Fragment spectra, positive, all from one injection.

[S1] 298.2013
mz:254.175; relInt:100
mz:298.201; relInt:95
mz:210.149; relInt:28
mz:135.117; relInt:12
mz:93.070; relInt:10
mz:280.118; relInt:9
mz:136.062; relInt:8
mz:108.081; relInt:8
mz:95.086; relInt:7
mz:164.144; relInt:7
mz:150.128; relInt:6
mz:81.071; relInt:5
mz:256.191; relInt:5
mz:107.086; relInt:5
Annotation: The ion is C16H28NO4+. (p = 1.00). Collision energy 27.5.
Peak assignments: 81.071 = C6H9+; 93.070 = C7H9+; 95.086 = C7H11+; 107.086 = C8H11+; 108.081 = C7H10N+; 135.117 = C10H15+; 150.128 = C10H16N+; 164.144 = C11H18N+; 210.149 = C12H20NO2+; 254.175 = C14H24NO3+; 256.191 = C14H26NO3+; 298.201 = C16H28NO4+ (precursor)

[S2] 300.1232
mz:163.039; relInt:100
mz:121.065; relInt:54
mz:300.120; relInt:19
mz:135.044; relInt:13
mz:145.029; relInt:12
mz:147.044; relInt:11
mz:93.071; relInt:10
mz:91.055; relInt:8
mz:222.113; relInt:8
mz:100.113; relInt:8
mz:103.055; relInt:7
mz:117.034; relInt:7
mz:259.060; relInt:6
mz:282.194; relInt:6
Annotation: Level 3: C17H17NO4 | [M+H]+ | n-trans-caffeoyltyramine or isomer | O=C(C=Cc1ccc(O)c(O)c1)NCCc1ccc(O)cc1. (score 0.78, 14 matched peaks). Collision energy 27.5.
Peak assignments: 91.055 = C7H7+; 93.071 = C7H9+; 103.055 = C8H7+; 117.034 = C8H5O+; 121.065 = C8H9O+; 135.044 = C8H7O2+; 145.029 = C9H5O2+; 163.039 = C9H7O3+

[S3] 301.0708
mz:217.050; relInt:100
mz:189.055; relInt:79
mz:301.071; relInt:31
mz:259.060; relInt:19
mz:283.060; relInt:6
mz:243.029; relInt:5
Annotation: The ion is C16H13O6+. (p = 1.00). Collision energy 27.5.
Peak assignments: 189.055 = C11H9O3+; 217.050 = C12H9O4+; 243.029 = C13H7O5+; 259.060 = C14H11O5+; 283.060 = C16H11O5+; 301.071 = C16H13O6+ (precursor)

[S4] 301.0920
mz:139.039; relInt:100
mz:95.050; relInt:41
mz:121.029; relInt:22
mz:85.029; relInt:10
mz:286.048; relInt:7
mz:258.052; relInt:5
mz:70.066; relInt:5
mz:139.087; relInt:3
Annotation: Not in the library, but it fragments like 2-methyl-3-[(2S,3R,4S,5S,6R)-3,4,5-trihydroxy-6-(hydroxymethyl)oxan-2-yl]oxypyran-4-one (Cc1occc(=O)c1OC1OC(CO)C(O)C(O)C1O) offset by +12.0000 = +C. Likely C13H16O8, observed as [M+H]+. The formula is firmer than the structure. Collision energy 27.5.
Peak assignments: 85.029 = C4H5O2+; 121.029 = C7H5O2+; 139.039 = C7H7O3+

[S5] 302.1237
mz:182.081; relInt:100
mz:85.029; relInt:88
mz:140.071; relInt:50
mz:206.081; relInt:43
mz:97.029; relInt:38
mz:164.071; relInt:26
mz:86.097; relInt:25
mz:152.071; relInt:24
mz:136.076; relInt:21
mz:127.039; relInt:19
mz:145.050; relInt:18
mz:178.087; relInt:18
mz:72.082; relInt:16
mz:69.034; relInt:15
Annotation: The ion is C13H20NO7+. (p = 0.99). Collision energy 27.5.
Peak assignments: 69.034 = C4H5O+; 72.082 = C4H10N+; 85.029 = C4H5O2+; 86.097 = C5H12N+; 97.029 = C5H5O2+; 127.039 = C6H7O3+; 136.076 = C8H10NO+; 140.071 = C7H10NO2+; 145.050 = C6H9O4+; 152.071 = C8H10NO2+; 164.071 = C9H10NO2+; 178.087 = C10H12NO2+; 182.081 = C9H12NO3+; 206.081 = C11H12NO3+

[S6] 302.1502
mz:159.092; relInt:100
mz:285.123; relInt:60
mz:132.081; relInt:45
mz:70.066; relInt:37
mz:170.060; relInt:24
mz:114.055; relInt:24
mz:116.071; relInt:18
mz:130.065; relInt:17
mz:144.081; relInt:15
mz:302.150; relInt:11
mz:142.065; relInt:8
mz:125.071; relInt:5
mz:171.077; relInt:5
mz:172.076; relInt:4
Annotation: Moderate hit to trp-pro, N1(C(=O)C(N)Cc2c[nH]c3ccccc23)CCCC1C(=O)O; C16H19N3O3 as [M+H]+. The formula is firmer than the structure. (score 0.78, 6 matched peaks). Collision energy 27.5.
Peak assignments: 132.081 = C9H10N+; 144.081 = C10H10N+; 159.092 = C10H11N2+; 170.060 = C11H8NO+; 285.123 = C16H17N2O3+; 302.150 = C16H20N3O3+ (precursor)

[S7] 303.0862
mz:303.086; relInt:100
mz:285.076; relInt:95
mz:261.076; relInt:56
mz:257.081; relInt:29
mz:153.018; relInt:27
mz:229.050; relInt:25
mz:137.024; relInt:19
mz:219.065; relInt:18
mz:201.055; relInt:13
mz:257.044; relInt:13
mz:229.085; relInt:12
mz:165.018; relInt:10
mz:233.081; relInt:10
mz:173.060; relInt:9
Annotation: Likely formula C16H14O6 ([M+H]+, ion C16H15O6+). (p = 0.91). Collision energy 27.5.
Peak assignments: 137.024 = C7H5O3+; 153.018 = C7H5O4+; 165.018 = C8H5O4+; 173.060 = C11H9O2+; 201.055 = C12H9O3+; 219.065 = C12H11O4+; 229.050 = C13H9O4+; 233.081 = C13H13O4+; 257.044 = C14H9O5+; 257.081 = C15H13O4+; 261.076 = C14H13O5+; 285.076 = C16H13O5+; 303.086 = C16H15O6+ (precursor)

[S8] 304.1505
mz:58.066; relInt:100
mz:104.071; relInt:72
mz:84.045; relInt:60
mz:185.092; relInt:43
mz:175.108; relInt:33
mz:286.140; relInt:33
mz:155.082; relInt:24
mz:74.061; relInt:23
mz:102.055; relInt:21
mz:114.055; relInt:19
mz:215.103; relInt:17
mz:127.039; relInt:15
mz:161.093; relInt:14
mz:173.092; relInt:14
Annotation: Likely formula C12H21N3O6 ([M+H]+, ion C12H22N3O6+). (p = 0.99). Collision energy 27.5.
Peak assignments: 58.066 = C3H8N+; 74.061 = C3H8NO+; 84.045 = C4H6NO+; 102.055 = C4H8NO2+; 104.071 = C4H10NO2+; 114.055 = C5H8NO2+; 127.039 = C6H7O3+; 155.082 = C7H11N2O2+; 161.093 = C6H13N2O3+; 173.092 = C7H13N2O3+; 175.108 = C7H15N2O3+; 185.092 = C8H13N2O3+; 215.103 = C9H15N2O4+; 286.140 = C12H20N3O5+

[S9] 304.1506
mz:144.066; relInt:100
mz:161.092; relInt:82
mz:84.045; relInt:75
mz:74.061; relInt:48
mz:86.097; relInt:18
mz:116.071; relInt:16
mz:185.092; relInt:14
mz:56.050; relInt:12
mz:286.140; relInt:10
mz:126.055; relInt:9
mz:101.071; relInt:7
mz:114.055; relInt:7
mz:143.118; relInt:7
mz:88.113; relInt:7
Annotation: The ion is C12H22N3O6+. Likely class: Carboxylic acids and derivatives. (p = 0.97). Collision energy 27.5.
Peak assignments: 56.050 = C3H6N+; 74.061 = C3H8NO+; 84.045 = C4H6NO+; 86.097 = C5H12N+; 88.113 = C5H14N+; 101.071 = C4H9N2O+; 114.055 = C5H8NO2+; 116.071 = C5H10NO2+; 126.055 = C6H8NO2+; 143.118 = C7H15N2O+; 144.066 = C6H10NO3+; 161.092 = C6H13N2O3+; 185.092 = C8H13N2O3+; 286.140 = C12H20N3O5+

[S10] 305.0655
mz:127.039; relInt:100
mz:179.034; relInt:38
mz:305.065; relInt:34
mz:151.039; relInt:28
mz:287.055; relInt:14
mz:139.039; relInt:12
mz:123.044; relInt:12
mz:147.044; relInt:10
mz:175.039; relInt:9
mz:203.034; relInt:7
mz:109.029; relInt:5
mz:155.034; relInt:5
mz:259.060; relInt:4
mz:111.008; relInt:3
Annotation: The ion is C15H13O7+. (p = 1.00). Collision energy 27.5.
Peak assignments: 109.029 = C6H5O2+; 123.044 = C7H7O2+; 127.039 = C6H7O3+; 139.039 = C7H7O3+; 147.044 = C9H7O2+; 151.039 = C8H7O3+; 155.034 = C7H7O4+; 175.039 = C10H7O3+; 179.034 = C9H7O4+; 203.034 = C11H7O4+; 287.055 = C15H11O6+; 305.065 = C15H13O7+ (precursor)

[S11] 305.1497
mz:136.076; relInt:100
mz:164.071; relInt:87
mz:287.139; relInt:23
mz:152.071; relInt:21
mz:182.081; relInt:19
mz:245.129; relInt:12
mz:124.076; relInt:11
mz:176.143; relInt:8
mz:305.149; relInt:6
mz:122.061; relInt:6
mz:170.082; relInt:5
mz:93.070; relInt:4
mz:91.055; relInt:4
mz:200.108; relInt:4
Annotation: The ion is C16H21N2O4+. Likely class: Pyridines and derivatives. (p = 1.00). Collision energy 27.5.
Peak assignments: 93.070 = C7H9+; 122.061 = C7H8NO+; 124.076 = C7H10NO+; 136.076 = C8H10NO+; 152.071 = C8H10NO2+; 164.071 = C9H10NO2+; 170.082 = C8H12NO3+; 176.143 = C12H18N+; 182.081 = C9H12NO3+; 245.129 = C14H17N2O2+; 287.139 = C16H19N2O3+; 305.149 = C16H21N2O4+ (precursor)

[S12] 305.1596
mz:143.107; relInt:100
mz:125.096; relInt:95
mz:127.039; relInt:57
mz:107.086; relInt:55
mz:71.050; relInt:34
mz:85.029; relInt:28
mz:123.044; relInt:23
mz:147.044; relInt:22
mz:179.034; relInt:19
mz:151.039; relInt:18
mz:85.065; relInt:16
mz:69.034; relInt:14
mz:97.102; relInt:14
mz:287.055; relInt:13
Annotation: The ion is C14H25O7+. (p = 1.00). Collision energy 27.5.
Peak assignments: 69.034 = C4H5O+; 71.050 = C4H7O+; 85.029 = C4H5O2+; 85.065 = C5H9O+; 97.102 = C7H13+; 107.086 = C8H11+; 123.044 = C7H7O2+; 125.096 = C8H13O+; 127.039 = C6H7O3+; 143.107 = C8H15O2+; 147.044 = C9H7O2+; 151.039 = C8H7O3+

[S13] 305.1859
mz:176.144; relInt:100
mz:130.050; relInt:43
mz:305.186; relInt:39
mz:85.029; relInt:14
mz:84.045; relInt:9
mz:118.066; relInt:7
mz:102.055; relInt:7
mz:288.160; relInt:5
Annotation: Likely formula C17H24N2O3 ([M+H]+, ion C17H25N2O3+). (p = 0.86). Collision energy 27.5.
Peak assignments: 84.045 = C4H6NO+; 85.029 = C4H5O2+; 102.055 = C4H8NO2+; 118.066 = C8H8N+; 130.050 = C5H8NO3+; 176.144 = C12H18N+; 288.160 = C17H22NO3+; 305.186 = C17H25N2O3+ (precursor)
Structure candidates for C17H24N2O3 [M+H]+, most likely first: NC(CCC(=O)Nc1ccc(C2CCCCC2)cc1)C(=O)O (in silico) (0.13); something else (0.87)

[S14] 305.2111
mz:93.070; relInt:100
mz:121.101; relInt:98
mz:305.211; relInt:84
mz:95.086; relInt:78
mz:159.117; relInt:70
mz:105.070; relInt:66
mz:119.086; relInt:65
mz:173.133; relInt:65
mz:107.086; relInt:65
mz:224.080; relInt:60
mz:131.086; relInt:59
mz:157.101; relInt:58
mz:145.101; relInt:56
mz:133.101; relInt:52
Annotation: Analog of Dihydrotestosterone (CC12CCC3C(CCC4CC(=O)CCC43C)C1CCC2O); mass difference +13.9793, +O -H2. That gives C19H28O3 ([M+H]+). Likely change: CH2 oxidized to a carbonyl. The link is tentative. Collision energy 27.5.
Peak assignments: 93.070 = C7H9+; 95.086 = C7H11+; 105.070 = C8H9+; 107.086 = C8H11+; 119.086 = C9H11+; 121.101 = C9H13+; 131.086 = C10H11+; 133.101 = C10H13+; 145.101 = C11H13+; 157.101 = C12H13+; 159.117 = C12H15+; 173.133 = C13H17+; 305.211 = C19H29O3+ (precursor)

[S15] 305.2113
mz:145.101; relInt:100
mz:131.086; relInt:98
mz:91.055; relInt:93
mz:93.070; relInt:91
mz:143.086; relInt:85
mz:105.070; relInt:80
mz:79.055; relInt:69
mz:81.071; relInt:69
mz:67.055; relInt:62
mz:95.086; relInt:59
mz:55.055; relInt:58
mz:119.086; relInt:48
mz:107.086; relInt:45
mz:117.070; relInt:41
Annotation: The ion is C19H29O3+. (p = 1.00). Collision energy 27.5.
Peak assignments: 55.055 = C4H7+; 67.055 = C5H7+; 79.055 = C6H7+; 81.071 = C6H9+; 91.055 = C7H7+; 93.070 = C7H9+; 95.086 = C7H11+; 105.070 = C8H9+; 107.086 = C8H11+; 117.070 = C9H9+; 119.086 = C9H11+; 131.086 = C10H11+; 143.086 = C11H11+; 145.101 = C11H13+

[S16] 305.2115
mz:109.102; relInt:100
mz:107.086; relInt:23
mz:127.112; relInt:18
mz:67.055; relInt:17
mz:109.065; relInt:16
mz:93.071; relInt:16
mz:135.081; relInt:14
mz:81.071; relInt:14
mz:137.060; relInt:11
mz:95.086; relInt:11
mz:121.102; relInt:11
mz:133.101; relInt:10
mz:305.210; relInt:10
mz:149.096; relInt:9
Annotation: The ion is C19H29O3+. (p = 1.00). Collision energy 27.5.
Peak assignments: 67.055 = C5H7+; 81.071 = C6H9+; 93.071 = C7H9+; 95.086 = C7H11+; 107.086 = C8H11+; 109.065 = C7H9O+; 109.102 = C8H13+; 121.102 = C9H13+; 127.112 = C8H15O+; 133.101 = C10H13+; 135.081 = C9H11O+; 137.060 = C8H9O2+; 149.096 = C10H13O+; 305.210 = C19H29O3+ (precursor)

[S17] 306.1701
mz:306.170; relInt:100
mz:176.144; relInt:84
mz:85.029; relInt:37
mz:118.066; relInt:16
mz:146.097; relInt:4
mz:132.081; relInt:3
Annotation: The ion is C17H24NO4+. (p = 0.99). Collision energy 27.5.
Peak assignments: 85.029 = C4H5O2+; 118.066 = C8H8N+; 146.097 = C10H12N+; 176.144 = C12H18N+; 306.170 = C17H24NO4+ (precursor)

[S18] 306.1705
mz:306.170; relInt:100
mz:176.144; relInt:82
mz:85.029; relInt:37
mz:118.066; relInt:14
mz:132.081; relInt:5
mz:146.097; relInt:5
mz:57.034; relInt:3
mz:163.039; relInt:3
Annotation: The ion is C17H24NO4+. (p = 0.99). Collision energy 27.5.
Peak assignments: 85.029 = C4H5O2+; 118.066 = C8H8N+; 132.081 = C9H10N+; 146.097 = C10H12N+; 176.144 = C12H18N+; 306.170 = C17H24NO4+ (precursor)

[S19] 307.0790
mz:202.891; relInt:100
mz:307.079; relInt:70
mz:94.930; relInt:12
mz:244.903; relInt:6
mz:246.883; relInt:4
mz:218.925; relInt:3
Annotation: Unassigned. Collision energy 27.5.

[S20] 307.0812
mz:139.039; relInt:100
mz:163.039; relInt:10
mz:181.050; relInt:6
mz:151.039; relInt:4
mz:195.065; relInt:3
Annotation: Level 2: Epigallocatechin | C15H14O7 | [M+H]+ | Oc1cc(O)c2c(c1)OC(c1cc(O)c(O)c(O)c1)C(O)C2. Compound class: Flavonoids. Collision energy 27.5.
Peak assignments: 139.039 = C7H7O3+; 151.039 = C8H7O3+; 163.039 = C9H7O3+; 181.050 = C9H9O4+; 195.065 = C10H11O4+

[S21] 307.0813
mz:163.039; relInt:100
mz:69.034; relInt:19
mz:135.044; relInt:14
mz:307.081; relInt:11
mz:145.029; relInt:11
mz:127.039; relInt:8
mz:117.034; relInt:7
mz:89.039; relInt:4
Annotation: The ion is C15H15O7+. (p = 0.96). Collision energy 27.5.
Peak assignments: 69.034 = C4H5O+; 89.039 = C7H5+; 117.034 = C8H5O+; 127.039 = C6H7O3+; 135.044 = C8H7O2+; 145.029 = C9H5O2+; 163.039 = C9H7O3+; 307.081 = C15H15O7+ (precursor)

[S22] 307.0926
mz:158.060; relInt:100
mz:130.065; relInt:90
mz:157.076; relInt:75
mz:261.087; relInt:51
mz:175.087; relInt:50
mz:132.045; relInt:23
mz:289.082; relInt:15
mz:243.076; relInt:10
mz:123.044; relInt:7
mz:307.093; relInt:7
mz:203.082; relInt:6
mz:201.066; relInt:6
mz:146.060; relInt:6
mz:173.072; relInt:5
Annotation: Likely formula C14H14N2O6 ([M+H]+, ion C14H15N2O6+). (p = 0.97). Collision energy 27.5.
Peak assignments: 123.044 = C7H7O2+; 130.065 = C9H8N+; 132.045 = C8H6NO+; 146.060 = C9H8NO+; 157.076 = C10H9N2+; 158.060 = C10H8NO+; 173.072 = C10H9N2O+; 175.087 = C10H11N2O+; 201.066 = C11H9N2O2+; 203.082 = C11H11N2O2+; 243.076 = C13H11N2O3+; 261.087 = C13H13N2O4+; 289.082 = C14H13N2O5+; 307.093 = C14H15N2O6+ (precursor)

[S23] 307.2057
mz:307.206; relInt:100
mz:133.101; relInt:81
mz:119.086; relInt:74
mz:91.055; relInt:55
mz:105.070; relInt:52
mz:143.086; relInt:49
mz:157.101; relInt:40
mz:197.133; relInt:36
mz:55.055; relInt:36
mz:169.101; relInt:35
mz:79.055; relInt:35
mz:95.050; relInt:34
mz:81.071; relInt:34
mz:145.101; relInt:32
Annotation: Ion formula probably C22H27O+. (p = 0.81). Collision energy 27.5.
Peak assignments: 55.055 = C4H7+; 79.055 = C6H7+; 81.071 = C6H9+; 91.055 = C7H7+; 95.050 = C6H7O+; 105.070 = C8H9+; 119.086 = C9H11+; 133.101 = C10H13+; 143.086 = C11H11+; 145.101 = C11H13+; 157.101 = C12H13+; 169.101 = C13H13+; 197.133 = C15H17+; 307.206 = C22H27O+ (precursor)

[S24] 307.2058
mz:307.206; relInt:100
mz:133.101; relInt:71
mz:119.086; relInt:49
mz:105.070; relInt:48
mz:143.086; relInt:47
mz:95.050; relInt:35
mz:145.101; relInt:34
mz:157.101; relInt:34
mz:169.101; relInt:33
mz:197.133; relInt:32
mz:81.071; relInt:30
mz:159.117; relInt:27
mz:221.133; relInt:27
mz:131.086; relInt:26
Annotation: Ion formula probably C22H27O+. (p = 0.81). Collision energy 27.5.
Peak assignments: 81.071 = C6H9+; 95.050 = C6H7O+; 105.070 = C8H9+; 119.086 = C9H11+; 131.086 = C10H11+; 133.101 = C10H13+; 143.086 = C11H11+; 145.101 = C11H13+; 157.101 = C12H13+; 159.117 = C12H15+; 169.101 = C13H13+; 197.133 = C15H17+; 221.133 = C17H17+; 307.206 = C22H27O+ (precursor)

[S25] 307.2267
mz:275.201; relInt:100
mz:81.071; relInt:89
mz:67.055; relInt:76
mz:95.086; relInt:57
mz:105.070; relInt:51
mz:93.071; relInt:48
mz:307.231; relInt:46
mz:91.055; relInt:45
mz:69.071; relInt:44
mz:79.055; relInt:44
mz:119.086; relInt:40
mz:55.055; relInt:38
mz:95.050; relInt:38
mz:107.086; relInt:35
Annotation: The ion is C19H31O3+. (p = 1.00). Collision energy 27.5.
Peak assignments: 55.055 = C4H7+; 67.055 = C5H7+; 69.071 = C5H9+; 79.055 = C6H7+; 81.071 = C6H9+; 91.055 = C7H7+; 93.071 = C7H9+; 95.050 = C6H7O+; 95.086 = C7H11+; 105.070 = C8H9+; 107.086 = C8H11+; 119.086 = C9H11+; 275.201 = C18H27O2+; 307.231 = C19H31O3+ (precursor)

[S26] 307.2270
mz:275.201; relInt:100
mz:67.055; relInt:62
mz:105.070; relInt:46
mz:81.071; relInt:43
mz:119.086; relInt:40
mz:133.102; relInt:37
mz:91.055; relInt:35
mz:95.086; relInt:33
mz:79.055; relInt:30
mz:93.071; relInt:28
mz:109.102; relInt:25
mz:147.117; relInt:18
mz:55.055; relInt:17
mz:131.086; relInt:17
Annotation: The ion is C19H31O3+. (p = 1.00). Collision energy 27.5.
Peak assignments: 55.055 = C4H7+; 67.055 = C5H7+; 79.055 = C6H7+; 81.071 = C6H9+; 91.055 = C7H7+; 93.071 = C7H9+; 95.086 = C7H11+; 105.070 = C8H9+; 109.102 = C8H13+; 119.086 = C9H11+; 131.086 = C10H11+; 133.102 = C10H13+; 147.117 = C11H15+; 275.201 = C18H27O2+
Structure candidates for C19H30O3 [M+H]+, most likely first: CCC=CCC1C(=O)C=CC1CCCCCCCC(=O)OC (0.10); something else (0.90)

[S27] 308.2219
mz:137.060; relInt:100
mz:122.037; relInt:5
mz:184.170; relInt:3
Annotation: Level 2: Dihydrocapsaicin | C18H29NO3 | [M+H]+ | c1(O)ccc(CNC(=O)CCCCCCC(C)C)cc1OC Ambiguous: n-vanillyldecanamide (CCCCCCCCCC(=O)NCc1ccc(O)c(OC)c1) fits too. Collision energy 27.5.
Peak assignments: 137.060 = C8H9O2+; 184.170 = C11H22NO+

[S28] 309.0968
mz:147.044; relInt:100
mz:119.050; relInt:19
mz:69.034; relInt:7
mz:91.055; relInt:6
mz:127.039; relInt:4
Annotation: The ion is C15H17O7+. (p = 1.00). Collision energy 27.5.
Peak assignments: 69.034 = C4H5O+; 91.055 = C7H7+; 119.050 = C8H7O+; 127.039 = C6H7O3+; 147.044 = C9H7O2+

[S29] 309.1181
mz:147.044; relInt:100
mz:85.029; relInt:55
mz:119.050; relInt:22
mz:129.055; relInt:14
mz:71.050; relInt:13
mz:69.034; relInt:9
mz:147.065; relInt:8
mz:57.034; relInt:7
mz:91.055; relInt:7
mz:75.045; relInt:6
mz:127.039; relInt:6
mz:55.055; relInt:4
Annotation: The ion is C12H21O9+. (p = 0.99). Collision energy 27.5.
Peak assignments: 57.034 = C3H5O+; 69.034 = C4H5O+; 71.050 = C4H7O+; 75.045 = C3H7O2+; 85.029 = C4H5O2+; 91.055 = C7H7+; 119.050 = C8H7O+; 127.039 = C6H7O3+; 129.055 = C6H9O3+; 147.044 = C9H7O2+; 147.065 = C6H11O4+

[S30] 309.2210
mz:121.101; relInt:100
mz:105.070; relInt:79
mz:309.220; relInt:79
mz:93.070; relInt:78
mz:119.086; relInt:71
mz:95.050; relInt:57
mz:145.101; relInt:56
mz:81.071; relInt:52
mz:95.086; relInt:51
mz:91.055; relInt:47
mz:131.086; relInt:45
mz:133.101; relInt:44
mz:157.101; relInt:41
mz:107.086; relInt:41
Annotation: The ion is C22H29O+. (p = 0.97). Collision energy 27.5.
Peak assignments: 81.071 = C6H9+; 91.055 = C7H7+; 93.070 = C7H9+; 95.050 = C6H7O+; 95.086 = C7H11+; 105.070 = C8H9+; 107.086 = C8H11+; 119.086 = C9H11+; 121.101 = C9H13+; 131.086 = C10H11+; 133.101 = C10H13+; 145.101 = C11H13+; 157.101 = C12H13+; 309.220 = C22H29O+ (precursor)

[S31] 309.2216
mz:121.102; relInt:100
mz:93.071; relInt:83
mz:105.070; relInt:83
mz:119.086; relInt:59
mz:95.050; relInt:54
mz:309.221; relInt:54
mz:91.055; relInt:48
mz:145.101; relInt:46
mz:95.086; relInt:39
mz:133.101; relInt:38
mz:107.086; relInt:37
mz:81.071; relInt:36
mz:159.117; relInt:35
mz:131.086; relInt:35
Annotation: The ion is C22H29O+. (p = 0.97). Collision energy 27.5.
Peak assignments: 81.071 = C6H9+; 91.055 = C7H7+; 93.071 = C7H9+; 95.050 = C6H7O+; 95.086 = C7H11+; 105.070 = C8H9+; 107.086 = C8H11+; 119.086 = C9H11+; 121.102 = C9H13+; 131.086 = C10H11+; 133.101 = C10H13+; 145.101 = C11H13+; 159.117 = C12H15+; 309.221 = C22H29O+ (precursor)

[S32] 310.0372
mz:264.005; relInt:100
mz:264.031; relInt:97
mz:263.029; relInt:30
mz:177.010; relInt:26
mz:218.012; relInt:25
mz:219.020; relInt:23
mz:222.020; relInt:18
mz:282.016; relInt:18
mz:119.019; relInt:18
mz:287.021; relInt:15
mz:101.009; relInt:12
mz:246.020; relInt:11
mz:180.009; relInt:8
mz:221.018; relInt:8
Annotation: No annotation. Collision energy 27.5.

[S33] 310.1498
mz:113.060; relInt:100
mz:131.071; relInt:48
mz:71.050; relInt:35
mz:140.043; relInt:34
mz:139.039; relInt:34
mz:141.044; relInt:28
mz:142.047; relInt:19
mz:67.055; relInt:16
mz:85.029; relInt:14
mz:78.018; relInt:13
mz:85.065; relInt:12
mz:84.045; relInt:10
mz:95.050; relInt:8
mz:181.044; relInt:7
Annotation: Likely formula C12H20O8 ([M+NH4]+, ion C12H24NO8+). (p = 0.97). Collision energy 27.5.
Peak assignments: 67.055 = C5H7+; 71.050 = C4H7O+; 85.029 = C4H5O2+; 85.065 = C5H9O+; 95.050 = C6H7O+; 113.060 = C6H9O2+; 131.071 = C6H11O3+; 139.039 = C7H7O3+

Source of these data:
Source given for the study: Pleuropterus multiflorus
Instrument: Q Exactive
Project: Reference metabolome of Pleuropterus multiflorus, several tissues, redundant spectra removed
